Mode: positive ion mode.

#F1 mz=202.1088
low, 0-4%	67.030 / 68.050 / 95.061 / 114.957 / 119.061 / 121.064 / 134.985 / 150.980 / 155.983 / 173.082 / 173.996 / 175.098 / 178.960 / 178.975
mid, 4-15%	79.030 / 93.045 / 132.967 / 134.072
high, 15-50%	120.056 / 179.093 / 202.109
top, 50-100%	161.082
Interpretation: Composition C10H12N5+; not identified further. Retention time: 12.3 min.
Peak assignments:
- 79.030 C4H3N2+
- 93.045 C5H5N2+
- 120.056 C6H6N3+
- 134.072 C7H8N3+
- 161.082 C8H9N4+
- 202.109 C10H12N5+ (precursor)

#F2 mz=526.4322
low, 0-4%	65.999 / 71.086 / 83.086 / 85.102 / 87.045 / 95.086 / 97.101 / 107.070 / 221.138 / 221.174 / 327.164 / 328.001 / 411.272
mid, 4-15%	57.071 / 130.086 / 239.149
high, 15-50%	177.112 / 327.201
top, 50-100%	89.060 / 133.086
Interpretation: C27H60NO8+; most likely C27H56O8 as [M+NH4]+. No structure assigned. Retention time: 12.4 min.
Chance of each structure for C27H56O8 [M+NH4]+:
- CCCCCCCCCCCCCOCCOCCOCCOCCOCCOCCOCCO: 19%
- CCCCCCCCCCCC(C)OCCOCCOCCOCCOCCOCCOCCO (in silico): 10%
- other: 71%
Peak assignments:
- 57.071 C4H9+
- 239.149 C10H23O6+

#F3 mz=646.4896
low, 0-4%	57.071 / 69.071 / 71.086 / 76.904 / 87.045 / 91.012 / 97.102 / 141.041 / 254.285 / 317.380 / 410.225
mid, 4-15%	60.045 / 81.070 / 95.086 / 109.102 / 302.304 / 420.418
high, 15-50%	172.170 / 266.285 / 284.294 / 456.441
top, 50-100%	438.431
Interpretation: Unassigned. Retention time: 12.2 min.

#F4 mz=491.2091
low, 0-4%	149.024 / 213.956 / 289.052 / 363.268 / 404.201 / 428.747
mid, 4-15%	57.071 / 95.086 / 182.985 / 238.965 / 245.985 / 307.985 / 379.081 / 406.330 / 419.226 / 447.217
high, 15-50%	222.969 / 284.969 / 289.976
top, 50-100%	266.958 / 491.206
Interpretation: No annotation. Retention time: 12.6 min.

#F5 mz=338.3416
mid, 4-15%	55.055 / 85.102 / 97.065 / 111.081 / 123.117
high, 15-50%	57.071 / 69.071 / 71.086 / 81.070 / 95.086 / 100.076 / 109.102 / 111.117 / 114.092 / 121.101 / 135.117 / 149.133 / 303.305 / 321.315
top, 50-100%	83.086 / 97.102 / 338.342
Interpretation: Composition C22H44NO+; not identified further. Retention time: 12.5 min.
Peak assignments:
- 55.055 C4H7+
- 57.071 C4H9+
- 69.071 C5H9+
- 71.086 C5H11+
- 81.070 C6H9+
- 83.086 C6H11+
- 85.102 C6H13+
- 95.086 C7H11+
- 97.065 C6H9O+
- 97.102 C7H13+
- 100.076 C5H10NO+
- 109.102 C8H13+
- 111.081 C7H11O+
- 111.117 C8H15+
- 114.092 C6H12NO+
- 121.101 C9H13+
- 123.117 C9H15+
- 135.117 C10H15+
- 149.133 C11H17+
- 303.305 C22H39+
- 321.315 C22H41O+
- 338.342 C22H44NO+ (precursor)

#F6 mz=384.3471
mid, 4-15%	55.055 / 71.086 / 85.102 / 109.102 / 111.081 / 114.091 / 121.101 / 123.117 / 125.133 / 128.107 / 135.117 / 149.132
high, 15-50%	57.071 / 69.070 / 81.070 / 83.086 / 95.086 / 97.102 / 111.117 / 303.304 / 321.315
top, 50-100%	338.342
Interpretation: C23H46NO3+; most likely C23H45NO3 as [M+H]+. No structure assigned. Retention time: 12.6 min.
Chance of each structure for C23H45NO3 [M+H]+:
- 23-amino-23-oxotricosanoic acid, NC(=O)CCCCCCCCCCCCCCCCCCCCCC(=O)O: 14%
- other: 86%
Peak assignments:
- 55.055 C4H7+
- 57.071 C4H9+
- 69.070 C5H9+
- 71.086 C5H11+
- 81.070 C6H9+
- 83.086 C6H11+
- 85.102 C6H13+
- 95.086 C7H11+
- 97.102 C7H13+
- 109.102 C8H13+
- 111.081 C7H11O+
- 111.117 C8H15+
- 114.091 C6H12NO+
- 121.101 C9H13+
- 123.117 C9H15+
- 125.133 C9H17+
- 128.107 C7H14NO+
- 135.117 C10H15+
- 149.132 C11H17+
- 338.342 C22H44NO+

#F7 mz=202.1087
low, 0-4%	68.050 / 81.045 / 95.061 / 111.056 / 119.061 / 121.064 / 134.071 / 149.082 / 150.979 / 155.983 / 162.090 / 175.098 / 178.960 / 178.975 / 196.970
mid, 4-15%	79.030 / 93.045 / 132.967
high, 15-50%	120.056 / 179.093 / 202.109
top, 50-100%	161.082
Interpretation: Composition C10H12N5+; not identified further. Retention time: 12.9 min.
Peak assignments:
- 79.030 C4H3N2+
- 93.045 C5H5N2+
- 120.056 C6H6N3+
- 161.082 C8H9N4+
- 202.109 C10H12N5+ (precursor)

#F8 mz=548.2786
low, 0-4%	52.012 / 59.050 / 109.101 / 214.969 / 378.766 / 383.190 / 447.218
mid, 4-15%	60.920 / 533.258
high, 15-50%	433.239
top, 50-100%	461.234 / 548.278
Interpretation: No annotation. Retention time: 12.8 min.

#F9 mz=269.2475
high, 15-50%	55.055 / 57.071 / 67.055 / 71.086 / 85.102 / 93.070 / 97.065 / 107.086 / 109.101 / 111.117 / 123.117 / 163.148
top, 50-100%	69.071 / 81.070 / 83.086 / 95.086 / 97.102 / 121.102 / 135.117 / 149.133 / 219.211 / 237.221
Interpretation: Composition C17H33O2+; not identified further. Class: Fatty Acyls. Retention time: 12.2 min.
Chance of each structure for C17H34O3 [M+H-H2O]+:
- methyl 7-hydroxyhexadecanoate, CCCCCCCCCC(O)CCCCCC(=O)OC: 7%
- methyl 10-hydroxyhexadecanoate, CCCCCCC(O)CCCCCCCCC(=O)OC: 7%
- methyl 8-hydroxyhexadecanoate, CCCCCCCCC(O)CCCCCCC(=O)OC: 6%
- methyl 6-hydroxyhexadecanoate, CCCCCCCCCCC(O)CCCCC(=O)OC: 5%
- methyl 9-hydroxyhexadecanoate, CCCCCCCC(O)CCCCCCCC(=O)OC: 3%
- other: 72%
Peak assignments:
- 55.055 C4H7+
- 57.071 C4H9+
- 67.055 C5H7+
- 69.071 C5H9+
- 71.086 C5H11+
- 81.070 C6H9+
- 83.086 C6H11+
- 85.102 C6H13+
- 93.070 C7H9+
- 95.086 C7H11+
- 97.065 C6H9O+
- 97.102 C7H13+
- 107.086 C8H11+
- 109.101 C8H13+
- 111.117 C8H15+
- 121.102 C9H13+
- 123.117 C9H15+
- 135.117 C10H15+
- 219.211 C16H27+
- 237.221 C16H29O+

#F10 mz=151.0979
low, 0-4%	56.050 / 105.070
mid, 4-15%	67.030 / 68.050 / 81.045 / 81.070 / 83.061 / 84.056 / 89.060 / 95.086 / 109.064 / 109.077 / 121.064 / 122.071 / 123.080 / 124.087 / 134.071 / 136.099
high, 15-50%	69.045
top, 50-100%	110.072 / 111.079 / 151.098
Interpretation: Composition C7H11N4+; not identified further. Retention time: 15.0 min.
Peak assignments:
- 56.050 C3H6N+
- 67.030 C3H3N2+
- 68.050 C4H6N+
- 69.045 C3H5N2+
- 81.045 C4H5N2+
- 83.061 C4H7N2+
- 84.056 C3H6N3+
- 109.064 C5H7N3+•
- 109.077 C6H9N2+
- 110.072 C5H8N3+
- 121.064 C6H7N3+•
- 122.071 C6H8N3+
- 123.080 C6H9N3+•
- 124.087 C6H10N3+
- 134.071 C7H8N3+
- 151.098 C7H11N4+ (precursor)

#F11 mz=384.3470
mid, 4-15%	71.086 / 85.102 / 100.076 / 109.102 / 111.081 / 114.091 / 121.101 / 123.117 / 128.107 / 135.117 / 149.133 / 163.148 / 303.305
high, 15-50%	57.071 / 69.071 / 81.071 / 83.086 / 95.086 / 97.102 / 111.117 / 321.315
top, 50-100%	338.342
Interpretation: C23H46NO3+; most likely C23H45NO3 as [M+H]+. No structure assigned. Retention time: 14.1 min.
Peak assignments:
- 57.071 C4H9+
- 69.071 C5H9+
- 71.086 C5H11+
- 81.071 C6H9+
- 83.086 C6H11+
- 85.102 C6H13+
- 95.086 C7H11+
- 97.102 C7H13+
- 100.076 C5H10NO+
- 109.102 C8H13+
- 111.081 C7H11O+
- 111.117 C8H15+
- 114.091 C6H12NO+
- 121.101 C9H13+
- 123.117 C9H15+
- 128.107 C7H14NO+
- 135.117 C10H15+
- 149.133 C11H17+
- 163.148 C12H19+
- 303.305 C22H39+
- 321.315 C22H41O+
- 338.342 C22H44NO+

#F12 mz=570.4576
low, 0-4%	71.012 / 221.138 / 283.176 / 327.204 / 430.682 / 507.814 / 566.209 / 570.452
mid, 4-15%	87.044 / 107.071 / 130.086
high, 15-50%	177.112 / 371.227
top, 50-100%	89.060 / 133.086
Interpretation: C29H64NO9+; most likely C29H60O9 as [M+NH4]+. No structure assigned. Retention time: 12.9 min.
Chance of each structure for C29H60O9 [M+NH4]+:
- CCCCCCCCCCCC(C)OCCOCCOCCOCCOCCOCCOCCOCCO: 26%
- CCCCCCCCCCCCCOCCOCCOCCOCCOCCOCCOCCOCCO: 14%
- CCCCCCCCCCC(CC)OCCOCCOCCOCCOCCOCCOCCOCCO (in silico): 4%
- CCCCCCC(CCCCCC)OCCOCCOCCOCCOCCOCCOCCOCCO (in silico): 3%
- other: 53%
Peak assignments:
- 87.044 C4H7O2+
- 89.060 C4H9O2+
- 107.071 C4H11O3+
- 133.086 C6H13O3+
- 177.112 C8H17O4+
- 570.452 C29H64NO9+ (precursor)

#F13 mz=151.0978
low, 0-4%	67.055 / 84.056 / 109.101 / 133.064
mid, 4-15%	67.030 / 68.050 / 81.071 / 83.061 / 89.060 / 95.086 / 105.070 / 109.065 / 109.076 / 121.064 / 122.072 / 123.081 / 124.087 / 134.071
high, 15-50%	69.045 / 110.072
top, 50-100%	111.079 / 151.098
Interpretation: Composition C7H11N4+; not identified further. Retention time: 13.4 min.
Peak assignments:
- 67.030 C3H3N2+
- 67.055 C5H7+
- 68.050 C4H6N+
- 69.045 C3H5N2+
- 83.061 C4H7N2+
- 84.056 C3H6N3+
- 109.076 C6H9N2+
- 110.072 C5H8N3+
- 121.064 C6H7N3+•
- 122.072 C6H8N3+
- 124.087 C6H10N3+
- 134.071 C7H8N3+
- 151.098 C7H11N4+ (precursor)

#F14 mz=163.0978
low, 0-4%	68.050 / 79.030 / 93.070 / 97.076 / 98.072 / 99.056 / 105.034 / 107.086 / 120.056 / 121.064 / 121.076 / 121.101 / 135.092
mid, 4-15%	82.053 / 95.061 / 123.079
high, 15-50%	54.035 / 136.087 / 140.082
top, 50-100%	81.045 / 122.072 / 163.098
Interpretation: Composition C8H11N4+; not identified further. Retention time: 12.6 min.
Peak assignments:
- 54.035 C3H4N+
- 81.045 C4H5N2+
- 95.061 C5H7N2+
- 122.072 C6H8N3+
- 136.087 C7H10N3+
- 163.098 C8H11N4+ (precursor)

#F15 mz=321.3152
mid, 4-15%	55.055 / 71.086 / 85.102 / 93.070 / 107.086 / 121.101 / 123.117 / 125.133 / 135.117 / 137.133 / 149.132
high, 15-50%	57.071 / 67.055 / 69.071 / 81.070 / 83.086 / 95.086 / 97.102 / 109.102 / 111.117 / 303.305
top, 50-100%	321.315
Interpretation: Composition C22H41O+; not identified further. Retention time: 13.1 min.
Peak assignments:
- 55.055 C4H7+
- 57.071 C4H9+
- 67.055 C5H7+
- 69.071 C5H9+
- 71.086 C5H11+
- 81.070 C6H9+
- 83.086 C6H11+
- 85.102 C6H13+
- 93.070 C7H9+
- 95.086 C7H11+
- 97.102 C7H13+
- 107.086 C8H11+
- 109.102 C8H13+
- 111.117 C8H15+
- 121.101 C9H13+
- 123.117 C9H15+
- 125.133 C9H17+
- 135.117 C10H15+
- 137.133 C10H17+
- 149.132 C11H17+
- 303.305 C22H39+
- 321.315 C22H41O+ (precursor)

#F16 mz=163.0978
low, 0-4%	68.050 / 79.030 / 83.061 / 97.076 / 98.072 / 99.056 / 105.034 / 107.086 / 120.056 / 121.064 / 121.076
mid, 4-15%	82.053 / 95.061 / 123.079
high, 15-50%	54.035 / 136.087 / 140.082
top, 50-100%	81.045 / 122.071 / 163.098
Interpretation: Composition C8H11N4+; not identified further. Retention time: 13.1 min.
Peak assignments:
- 54.035 C3H4N+
- 81.045 C4H5N2+
- 95.061 C5H7N2+
- 122.071 C6H8N3+
- 136.087 C7H10N3+
- 163.098 C8H11N4+ (precursor)

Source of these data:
Source given for the study: environmental samples
Sample: extract: PPL solid-phase extraction; material: algae extract 45% in marine DOM; method: laboratory 7
Dataset: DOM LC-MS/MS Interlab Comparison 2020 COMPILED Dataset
